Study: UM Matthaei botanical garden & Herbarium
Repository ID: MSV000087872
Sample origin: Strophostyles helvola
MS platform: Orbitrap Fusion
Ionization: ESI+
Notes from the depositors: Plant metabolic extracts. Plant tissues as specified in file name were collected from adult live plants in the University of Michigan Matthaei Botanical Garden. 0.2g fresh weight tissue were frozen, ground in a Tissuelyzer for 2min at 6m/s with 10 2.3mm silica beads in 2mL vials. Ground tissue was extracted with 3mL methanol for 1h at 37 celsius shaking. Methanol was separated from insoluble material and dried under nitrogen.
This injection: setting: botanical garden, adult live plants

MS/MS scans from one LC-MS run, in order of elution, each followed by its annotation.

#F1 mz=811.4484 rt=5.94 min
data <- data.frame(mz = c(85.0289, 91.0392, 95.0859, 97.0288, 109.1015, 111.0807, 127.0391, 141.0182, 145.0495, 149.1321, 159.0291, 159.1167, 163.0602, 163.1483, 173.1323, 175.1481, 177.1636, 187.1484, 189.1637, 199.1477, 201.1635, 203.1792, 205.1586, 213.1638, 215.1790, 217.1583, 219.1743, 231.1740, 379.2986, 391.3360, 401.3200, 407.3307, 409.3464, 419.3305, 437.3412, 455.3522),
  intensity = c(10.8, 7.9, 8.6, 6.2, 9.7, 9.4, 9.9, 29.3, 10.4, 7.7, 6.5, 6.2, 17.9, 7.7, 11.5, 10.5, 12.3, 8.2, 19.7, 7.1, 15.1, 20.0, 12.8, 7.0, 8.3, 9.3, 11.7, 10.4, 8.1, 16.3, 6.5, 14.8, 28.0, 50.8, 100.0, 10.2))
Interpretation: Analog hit: Hexopyranose, 1-O-[(3beta,5xi,9xi)-3-(hexopyranuronosyloxy)-23,24-dihydroxy-28-oxoolean-12-en-28-yl]- | CC1(C)CCC2(C(=O)OC3OC(CO)C(O)C(O)C3O)CCC3(C)C(=CCC4C5(C)CCC(OC6OC(C(=O)O)C(O)C(O)C6O)C(CO)(CO)C5CCC43C)C2C1 | [M+H]+ | delta -15.9949 | -O. Likely C42H66O15, observed as [M+H]+. The link is tentative.
Peaks:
455.3522 C30H47O3+
437.3412 C30H45O2+
419.3305 C30H43O+
409.3464 C29H45O+
407.3307 C29H43O+
391.3360 C29H43+
231.1740 C16H23O+
219.1743 C15H23O+
217.1583 C15H21O+
215.1790 C16H23+
213.1638 C16H21+
205.1586 C14H21O+
203.1792 C15H23+
201.1635 C15H21+
199.1477 C15H19+
189.1637 C14H21+
187.1484 C14H19+
177.1636 C13H21+
175.1481 C13H19+
173.1323 C13H17+
163.1483 C12H19+
159.1167 C12H15+
149.1321 C11H17+
141.0182 C6H5O4+
109.1015 C8H13+
95.0859 C7H11+

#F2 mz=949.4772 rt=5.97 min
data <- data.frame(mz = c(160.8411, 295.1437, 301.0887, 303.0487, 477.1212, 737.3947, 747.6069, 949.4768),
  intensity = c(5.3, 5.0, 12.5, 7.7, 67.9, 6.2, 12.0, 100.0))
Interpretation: The ion is C47H74NaO18+.
Peaks:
949.4768 C47H74NaO18+ precursor
477.1212 C17H26NaO14+
303.0487 C13H12NaO7+
301.0887 C11H18NaO8+
Ranked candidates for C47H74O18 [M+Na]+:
7% CC1OC(OC2C(OC3C(OC4CCC5(C)C(CCC6(C)C5CC=C5C7CC(C)(CO)CC(=O)C7(C)CCC56C)C4(C)CO)OC(C(=O)O)C(O)C3O)OCC(O)C2O)C(O)C(O)C1O
5% CC1OC(OC2C(OC3CCC4(C)C(CCC5(C)C4CC=C4C6C(O)C(C)(C)CCC6(C(=O)O)CCC45C)C3(C)C)OC(C(=O)O)C(O)C2O)C(O)C(OC2OCC(O)C(O)C2O)C1O (in silico)
3% CC1OC(OC2C(OC3CCC4(C)C(CCC5(C)C4CC=C4C6CC(C)(C)CCC6(C(=O)O)CCC45C)C3(C)CO)OCC(O)C2OC2OC(C(=O)O)C(O)C(O)C2O)C(O)C(O)C1O
3% CC1OC(OC2CCC3(C)C(CCC4(C)C3CC=C3C5CC(C)(C)CCC5(C(=O)O)CCC34C)C2(C)CO)C(OC2OCC(O)C(OC3OC(C(=O)O)C(O)C(O)C3O)C2O)C(O)C1O (in silico)
82% not listed

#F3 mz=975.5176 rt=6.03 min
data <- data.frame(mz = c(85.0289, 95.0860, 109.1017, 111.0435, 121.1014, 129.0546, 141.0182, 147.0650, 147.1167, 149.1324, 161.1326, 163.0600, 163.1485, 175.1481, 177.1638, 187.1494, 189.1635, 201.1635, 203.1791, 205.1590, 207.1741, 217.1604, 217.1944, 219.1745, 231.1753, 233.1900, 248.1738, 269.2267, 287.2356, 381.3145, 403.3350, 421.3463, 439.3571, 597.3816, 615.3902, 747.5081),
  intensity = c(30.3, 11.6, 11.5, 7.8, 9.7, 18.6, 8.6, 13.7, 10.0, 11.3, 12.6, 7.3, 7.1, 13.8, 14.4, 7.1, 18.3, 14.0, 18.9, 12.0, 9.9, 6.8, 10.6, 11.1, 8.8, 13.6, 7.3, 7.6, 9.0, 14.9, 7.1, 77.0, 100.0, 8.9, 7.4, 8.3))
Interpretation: Ion C48H79O20+, likely [M+H]+ of C48H78O20; structure open.
Peaks:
615.3902 C36H55O8+
439.3571 C30H47O2+
421.3463 C30H45O+
403.3350 C30H43+
381.3145 C27H41O+
269.2267 C20H29+
233.1900 C16H25O+
231.1753 C16H23O+
219.1745 C15H23O+
217.1944 C16H25+
207.1741 C14H23O+
205.1590 C14H21O+
203.1791 C15H23+
201.1635 C15H21+
189.1635 C14H21+
177.1638 C13H21+
175.1481 C13H19+
163.1485 C12H19+
163.0600 C6H11O5+
161.1326 C12H17+
149.1324 C11H17+
147.1167 C11H15+
147.0650 C6H11O4+
141.0182 C6H5O4+
129.0546 C6H9O3+
121.1014 C9H13+
111.0435 C6H7O2+
109.1017 C8H13+
95.0860 C7H11+
85.0289 C4H5O2+

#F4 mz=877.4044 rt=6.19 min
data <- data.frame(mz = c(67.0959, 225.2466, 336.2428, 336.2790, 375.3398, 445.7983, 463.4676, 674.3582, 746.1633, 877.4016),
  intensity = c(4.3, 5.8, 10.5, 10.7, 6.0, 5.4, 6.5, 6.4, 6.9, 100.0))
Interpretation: Not annotated.

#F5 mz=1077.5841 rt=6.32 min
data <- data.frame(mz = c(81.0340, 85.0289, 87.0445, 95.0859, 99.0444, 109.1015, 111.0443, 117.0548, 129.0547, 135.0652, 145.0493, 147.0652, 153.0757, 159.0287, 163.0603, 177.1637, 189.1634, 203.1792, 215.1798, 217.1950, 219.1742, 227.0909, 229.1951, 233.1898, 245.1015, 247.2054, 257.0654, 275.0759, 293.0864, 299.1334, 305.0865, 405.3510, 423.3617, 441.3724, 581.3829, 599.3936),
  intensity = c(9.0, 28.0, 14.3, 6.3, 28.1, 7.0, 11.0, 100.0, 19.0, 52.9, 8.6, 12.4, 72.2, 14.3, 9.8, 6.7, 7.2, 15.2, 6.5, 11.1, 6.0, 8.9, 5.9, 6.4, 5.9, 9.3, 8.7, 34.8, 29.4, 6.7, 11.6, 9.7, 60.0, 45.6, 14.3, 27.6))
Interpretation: Ion C53H89O22+, likely [M+H]+ of C53H88O22; structure open.
Peaks:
599.3936 C36H55O7+
441.3724 C30H49O2+
423.3617 C30H47O+
405.3510 C30H45+
305.0865 C12H17O9+
299.1334 C11H23O9+
293.0864 C11H17O9+
275.0759 C11H15O8+
257.0654 C11H13O7+
247.2054 C17H27O+
245.1015 C11H17O6+
233.1898 C16H25O+
229.1951 C17H25+
227.0909 C11H15O5+
219.1742 C15H23O+
217.1950 C16H25+
215.1798 C16H23+
203.1792 C15H23+
189.1634 C14H21+
177.1637 C13H21+
163.0603 C6H11O5+
159.0287 C6H7O5+
153.0757 C5H13O5+
147.0652 C6H11O4+
145.0493 C6H9O4+
135.0652 C5H11O4+
129.0547 C6H9O3+
117.0548 C5H9O3+
111.0443 C6H7O2+
109.1015 C8H13+
99.0444 C5H7O2+
95.0859 C7H11+
87.0445 C4H7O2+
85.0289 C4H5O2+
81.0340 C5H5O+

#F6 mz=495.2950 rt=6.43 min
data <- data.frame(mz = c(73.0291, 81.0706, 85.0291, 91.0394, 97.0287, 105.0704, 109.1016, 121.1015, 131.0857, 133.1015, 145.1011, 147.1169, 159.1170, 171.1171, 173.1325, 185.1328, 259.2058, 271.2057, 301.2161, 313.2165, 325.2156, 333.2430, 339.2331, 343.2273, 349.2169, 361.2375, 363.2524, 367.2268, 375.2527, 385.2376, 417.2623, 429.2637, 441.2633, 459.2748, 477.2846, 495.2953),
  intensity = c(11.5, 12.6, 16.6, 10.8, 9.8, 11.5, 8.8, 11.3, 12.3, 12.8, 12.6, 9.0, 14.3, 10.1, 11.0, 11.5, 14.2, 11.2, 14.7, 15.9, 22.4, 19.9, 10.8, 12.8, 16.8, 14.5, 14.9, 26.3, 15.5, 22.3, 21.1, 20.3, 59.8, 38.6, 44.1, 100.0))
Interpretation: Best ion formula, uncertain: C27H43O8+.
Peaks:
495.2953 C27H43O8+ precursor
477.2846 C27H41O7+
459.2748 C27H39O6+
441.2633 C27H37O5+
429.2637 C26H37O5+
385.2376 C24H33O4+
375.2527 C23H35O4+
367.2268 C24H31O3+
363.2524 C22H35O4+
361.2375 C22H33O4+
349.2169 C24H29O2+
343.2273 C22H31O3+
333.2430 C21H33O3+
313.2165 C21H29O2+
301.2161 C20H29O2+
271.2057 C19H27O+
259.2058 C18H27O+
185.1328 C14H17+
173.1325 C13H17+
171.1171 C13H15+
159.1170 C12H15+
147.1169 C11H15+
145.1011 C11H13+
133.1015 C10H13+
131.0857 C10H11+
121.1015 C9H13+
109.1016 C8H13+
105.0704 C8H9+
97.0287 C5H5O2+
91.0394 C3H7O3+
85.0291 C4H5O2+
81.0706 C6H9+
73.0291 C3H5O2+

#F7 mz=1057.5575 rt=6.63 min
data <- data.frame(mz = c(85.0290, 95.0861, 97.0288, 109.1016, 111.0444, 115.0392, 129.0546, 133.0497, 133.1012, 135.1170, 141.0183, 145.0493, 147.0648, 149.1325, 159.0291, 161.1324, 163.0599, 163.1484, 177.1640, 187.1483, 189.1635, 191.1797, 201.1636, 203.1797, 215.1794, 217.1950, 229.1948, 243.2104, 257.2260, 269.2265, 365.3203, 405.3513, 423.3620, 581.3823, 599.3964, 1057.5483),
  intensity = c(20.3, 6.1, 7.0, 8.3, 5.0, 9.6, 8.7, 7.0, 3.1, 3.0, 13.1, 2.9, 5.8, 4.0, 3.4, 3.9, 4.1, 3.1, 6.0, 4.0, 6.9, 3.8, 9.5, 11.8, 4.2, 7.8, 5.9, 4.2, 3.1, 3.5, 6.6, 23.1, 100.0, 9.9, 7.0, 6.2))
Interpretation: The ion is C53H85O21+.
Peaks:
1057.5483 C53H85O21+ precursor
599.3964 C36H55O7+
423.3620 C30H47O+
405.3513 C30H45+
365.3203 C27H41+
243.2104 C18H27+
229.1948 C17H25+
217.1950 C16H25+
215.1794 C16H23+
203.1797 C15H23+
201.1636 C15H21+
189.1635 C14H21+
177.1640 C13H21+
163.0599 C6H11O5+
147.0648 C6H11O4+
141.0183 C6H5O4+
133.0497 C5H9O4+
129.0546 C6H9O3+
115.0392 C5H7O3+
111.0444 C6H7O2+
109.1016 C8H13+
97.0288 C5H5O2+
95.0861 C7H11+
85.0290 C4H5O2+

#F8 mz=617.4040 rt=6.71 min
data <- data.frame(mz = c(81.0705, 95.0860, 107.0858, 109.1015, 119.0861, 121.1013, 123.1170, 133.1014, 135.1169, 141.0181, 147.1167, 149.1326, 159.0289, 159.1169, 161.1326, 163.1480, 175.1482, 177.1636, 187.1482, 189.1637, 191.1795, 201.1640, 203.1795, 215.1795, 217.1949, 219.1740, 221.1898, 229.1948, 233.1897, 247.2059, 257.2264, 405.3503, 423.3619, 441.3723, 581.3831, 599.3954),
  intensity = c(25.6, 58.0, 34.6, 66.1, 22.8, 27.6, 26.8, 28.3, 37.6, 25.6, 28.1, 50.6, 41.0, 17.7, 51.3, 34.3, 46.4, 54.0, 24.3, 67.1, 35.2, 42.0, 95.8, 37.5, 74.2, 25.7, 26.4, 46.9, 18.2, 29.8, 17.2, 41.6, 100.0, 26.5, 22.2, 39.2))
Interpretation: Level 3: related to the [M+H]+ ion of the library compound, CC(=O)OCC1(C)C(OC(C)=O)CCC2(C)CC3CCC4=C(CC(=O)C5C4(C)CCC(OC(C)=O)C5(C)C)CC3(C)CC21, with +H2O (+18.0106 Da). That gives C36H57O8+. Probably water added: a hydrated form, or a less dehydrated ion of the same compound; the site is not known. The scaffold is a hypothesis.
Peaks:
599.3954 C36H55O7+
581.3831 C36H53O6+
441.3723 C30H49O2+
423.3619 C30H47O+
257.2264 C19H29+
247.2059 C17H27O+
233.1897 C16H25O+
229.1948 C17H25+
221.1898 C15H25O+
219.1740 C15H23O+
217.1949 C16H25+
215.1795 C16H23+
203.1795 C15H23+
201.1640 C15H21+
191.1795 C14H23+
189.1637 C14H21+
187.1482 C14H19+
177.1636 C13H21+
175.1482 C13H19+
163.1480 C12H19+
161.1326 C12H17+
159.1169 C12H15+
159.0289 C6H7O5+
149.1326 C11H17+
147.1167 C11H15+
141.0181 C6H5O4+
135.1169 C10H15+
133.1014 C10H13+
123.1170 C9H15+
121.1013 C9H13+
119.0861 C9H11+
109.1015 C8H13+
107.0858 C8H11+
95.0860 C7H11+
81.0705 C6H9+

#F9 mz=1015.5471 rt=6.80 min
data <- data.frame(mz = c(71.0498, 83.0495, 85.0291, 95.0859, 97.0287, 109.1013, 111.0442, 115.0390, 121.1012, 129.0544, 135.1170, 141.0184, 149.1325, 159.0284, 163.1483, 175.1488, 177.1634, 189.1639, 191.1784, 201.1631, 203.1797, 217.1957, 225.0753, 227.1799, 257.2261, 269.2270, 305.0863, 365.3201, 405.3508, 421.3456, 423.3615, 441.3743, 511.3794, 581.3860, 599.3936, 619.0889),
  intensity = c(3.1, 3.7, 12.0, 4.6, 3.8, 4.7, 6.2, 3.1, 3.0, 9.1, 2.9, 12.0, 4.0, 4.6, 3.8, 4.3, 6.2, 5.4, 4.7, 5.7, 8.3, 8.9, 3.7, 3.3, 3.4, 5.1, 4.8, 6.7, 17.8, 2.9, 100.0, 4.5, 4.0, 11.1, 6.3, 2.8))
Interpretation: The ion is C51H83O20+.
Peaks:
599.3936 C36H55O7+
581.3860 C36H53O6+
441.3743 C30H49O2+
423.3615 C30H47O+
405.3508 C30H45+
365.3201 C27H41+
305.0863 C12H17O9+
269.2270 C20H29+
217.1957 C16H25+
203.1797 C15H23+
201.1631 C15H21+
189.1639 C14H21+
177.1634 C13H21+
175.1488 C13H19+
159.0284 C6H7O5+
149.1325 C11H17+
141.0184 C6H5O4+
129.0544 C6H9O3+
111.0442 C6H7O2+
109.1013 C8H13+
95.0859 C7H11+
85.0291 C4H5O2+

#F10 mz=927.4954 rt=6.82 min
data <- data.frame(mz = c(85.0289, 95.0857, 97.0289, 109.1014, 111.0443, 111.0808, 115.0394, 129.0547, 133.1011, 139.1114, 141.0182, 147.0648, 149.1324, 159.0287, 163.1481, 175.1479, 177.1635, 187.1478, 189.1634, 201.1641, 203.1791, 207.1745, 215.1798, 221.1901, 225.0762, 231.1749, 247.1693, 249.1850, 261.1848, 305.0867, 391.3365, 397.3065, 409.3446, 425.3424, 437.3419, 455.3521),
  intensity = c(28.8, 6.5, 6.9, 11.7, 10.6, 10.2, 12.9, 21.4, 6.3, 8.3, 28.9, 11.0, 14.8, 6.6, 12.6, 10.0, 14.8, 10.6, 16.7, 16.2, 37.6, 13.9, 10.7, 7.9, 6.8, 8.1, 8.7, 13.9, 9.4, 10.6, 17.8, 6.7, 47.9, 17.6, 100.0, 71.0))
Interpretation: The ion is C47H75O18+.
Peaks:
455.3521 C30H47O3+
437.3419 C30H45O2+
425.3424 C29H45O2+
391.3365 C29H43+
305.0867 C12H17O9+
261.1848 C17H25O2+
249.1850 C16H25O2+
247.1693 C16H23O2+
231.1749 C16H23O+
225.0762 C11H13O5+
221.1901 C15H25O+
215.1798 C16H23+
207.1745 C14H23O+
203.1791 C15H23+
201.1641 C15H21+
189.1634 C14H21+
187.1478 C14H19+
177.1635 C13H21+
175.1479 C13H19+
163.1481 C12H19+
159.0287 C6H7O5+
149.1324 C11H17+
147.0648 C6H11O4+
141.0182 C6H5O4+
139.1114 C9H15O+
133.1011 C10H13+
129.0547 C6H9O3+
115.0394 C5H7O3+
111.0808 C7H11O+
111.0443 C6H7O2+
109.1014 C8H13+
97.0289 C5H5O2+
95.0857 C7H11+
85.0289 C4H5O2+

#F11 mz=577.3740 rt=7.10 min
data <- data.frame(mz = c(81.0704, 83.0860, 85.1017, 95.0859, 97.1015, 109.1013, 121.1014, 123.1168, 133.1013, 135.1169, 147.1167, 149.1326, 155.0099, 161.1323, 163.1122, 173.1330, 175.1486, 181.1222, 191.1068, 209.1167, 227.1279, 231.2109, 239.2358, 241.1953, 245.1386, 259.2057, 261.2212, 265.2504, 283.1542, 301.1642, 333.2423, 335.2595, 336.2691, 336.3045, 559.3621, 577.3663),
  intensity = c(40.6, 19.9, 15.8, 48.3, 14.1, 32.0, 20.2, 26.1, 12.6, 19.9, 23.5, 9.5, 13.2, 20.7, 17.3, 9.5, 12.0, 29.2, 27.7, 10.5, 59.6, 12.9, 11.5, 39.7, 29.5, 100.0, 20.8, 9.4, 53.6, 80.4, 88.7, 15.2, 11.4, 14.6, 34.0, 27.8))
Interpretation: Level 4: C33H52O8 | [M+H]+.
Peaks:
559.3621 C33H51O7+
335.2595 C21H35O3+
333.2423 C21H33O3+
301.1642 C15H25O6+
283.1542 C15H23O5+
261.2212 C18H29O+
259.2057 C18H27O+
245.1386 C12H21O5+
241.1953 C18H25+
231.2109 C17H27+
227.1279 C12H19O4+
209.1167 C12H17O3+
191.1068 C12H15O2+
181.1222 C11H17O2+
175.1486 C13H19+
173.1330 C13H17+
163.1122 C11H15O+
161.1323 C12H17+
149.1326 C11H17+
147.1167 C11H15+
135.1169 C10H15+
133.1013 C10H13+
123.1168 C9H15+
121.1014 C9H13+
109.1013 C8H13+
97.1015 C7H13+
95.0859 C7H11+
85.1017 C6H13+
83.0860 C6H11+
81.0704 C6H9+

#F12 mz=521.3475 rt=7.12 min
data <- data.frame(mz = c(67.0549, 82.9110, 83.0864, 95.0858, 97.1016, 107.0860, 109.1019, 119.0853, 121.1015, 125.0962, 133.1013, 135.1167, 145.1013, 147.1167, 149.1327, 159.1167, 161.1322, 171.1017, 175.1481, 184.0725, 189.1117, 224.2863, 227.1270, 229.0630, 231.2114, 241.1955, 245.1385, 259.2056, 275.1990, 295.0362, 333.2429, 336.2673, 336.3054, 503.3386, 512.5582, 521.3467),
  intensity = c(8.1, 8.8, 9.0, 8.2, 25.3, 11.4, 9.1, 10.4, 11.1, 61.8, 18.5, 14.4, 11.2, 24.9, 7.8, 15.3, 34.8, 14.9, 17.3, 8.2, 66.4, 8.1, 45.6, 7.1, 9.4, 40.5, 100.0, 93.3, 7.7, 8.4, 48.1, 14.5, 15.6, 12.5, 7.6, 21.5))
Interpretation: The ion is C30H49O7+.
Peaks:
521.3467 C30H49O7+ precursor
503.3386 C30H47O6+
336.2673 C21H36O3+•
333.2429 C21H33O3+
259.2056 C18H27O+
245.1385 C12H21O5+
241.1955 C18H25+
231.2114 C17H27+
227.1270 C12H19O4+
189.1117 C9H17O4+
175.1481 C13H19+
171.1017 C9H15O3+
161.1322 C12H17+
159.1167 C12H15+
149.1327 C11H17+
147.1167 C11H15+
145.1013 C11H13+
135.1167 C10H15+
133.1013 C10H13+
125.0962 C8H13O+
121.1015 C9H13+
119.0853 C9H11+
109.1019 C8H13+
107.0860 C8H11+
97.1016 C7H13+
95.0858 C7H11+
83.0864 C6H11+
67.0549 C5H7+

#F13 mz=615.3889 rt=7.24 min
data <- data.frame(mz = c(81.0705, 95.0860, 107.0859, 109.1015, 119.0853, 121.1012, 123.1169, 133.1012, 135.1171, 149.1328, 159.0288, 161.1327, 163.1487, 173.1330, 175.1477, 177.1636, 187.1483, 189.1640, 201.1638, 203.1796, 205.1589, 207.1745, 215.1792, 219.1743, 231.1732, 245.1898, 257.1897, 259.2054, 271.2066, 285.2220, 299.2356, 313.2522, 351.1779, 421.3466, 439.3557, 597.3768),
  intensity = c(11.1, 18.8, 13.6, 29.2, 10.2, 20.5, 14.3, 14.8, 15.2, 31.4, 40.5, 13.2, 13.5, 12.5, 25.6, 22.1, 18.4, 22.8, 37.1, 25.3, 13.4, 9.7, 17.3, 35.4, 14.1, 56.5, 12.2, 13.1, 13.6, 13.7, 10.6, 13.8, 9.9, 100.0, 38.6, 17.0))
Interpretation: The ion is C36H55O8+.
Peaks:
597.3768 C36H53O7+
421.3466 C30H45O+
313.2522 C22H33O+
285.2220 C20H29O+
271.2066 C19H27O+
259.2054 C18H27O+
257.1897 C18H25O+
245.1898 C17H25O+
219.1743 C15H23O+
215.1792 C16H23+
207.1745 C14H23O+
205.1589 C14H21O+
203.1796 C15H23+
201.1638 C15H21+
189.1640 C14H21+
187.1483 C14H19+
177.1636 C13H21+
175.1477 C13H19+
173.1330 C13H17+
163.1487 C12H19+
161.1327 C12H17+
159.0288 C6H7O5+
149.1328 C11H17+
135.1171 C10H15+
133.1012 C10H13+
123.1169 C9H15+
121.1012 C9H13+
119.0853 C9H11+
109.1015 C8H13+
107.0859 C8H11+
95.0860 C7H11+
81.0705 C6H9+

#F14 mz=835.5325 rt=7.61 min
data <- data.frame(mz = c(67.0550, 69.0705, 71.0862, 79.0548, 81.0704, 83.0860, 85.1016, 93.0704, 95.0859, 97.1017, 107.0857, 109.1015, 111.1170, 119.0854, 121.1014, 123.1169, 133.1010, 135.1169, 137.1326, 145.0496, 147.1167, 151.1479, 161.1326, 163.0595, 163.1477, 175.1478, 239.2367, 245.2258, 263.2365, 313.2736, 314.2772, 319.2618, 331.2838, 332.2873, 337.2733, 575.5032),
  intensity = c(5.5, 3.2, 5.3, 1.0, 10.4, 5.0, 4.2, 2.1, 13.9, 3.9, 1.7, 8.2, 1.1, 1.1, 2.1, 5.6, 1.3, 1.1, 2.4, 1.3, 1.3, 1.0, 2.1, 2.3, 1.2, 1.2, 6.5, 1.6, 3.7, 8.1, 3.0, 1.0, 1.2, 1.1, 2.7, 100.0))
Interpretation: Ion C43H80O13P+, likely [M+H]+ of C43H79O13P; structure open. Class: Glycerophospholipids.
Peaks:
575.5032 C37H67O4+
313.2736 C19H37O3+
239.2367 C16H31O+
123.1169 C9H15+
109.1015 C8H13+
95.0859 C7H11+
85.1016 C6H13+
83.0860 C6H11+
81.0704 C6H9+
71.0862 C5H11+
67.0550 C5H7+
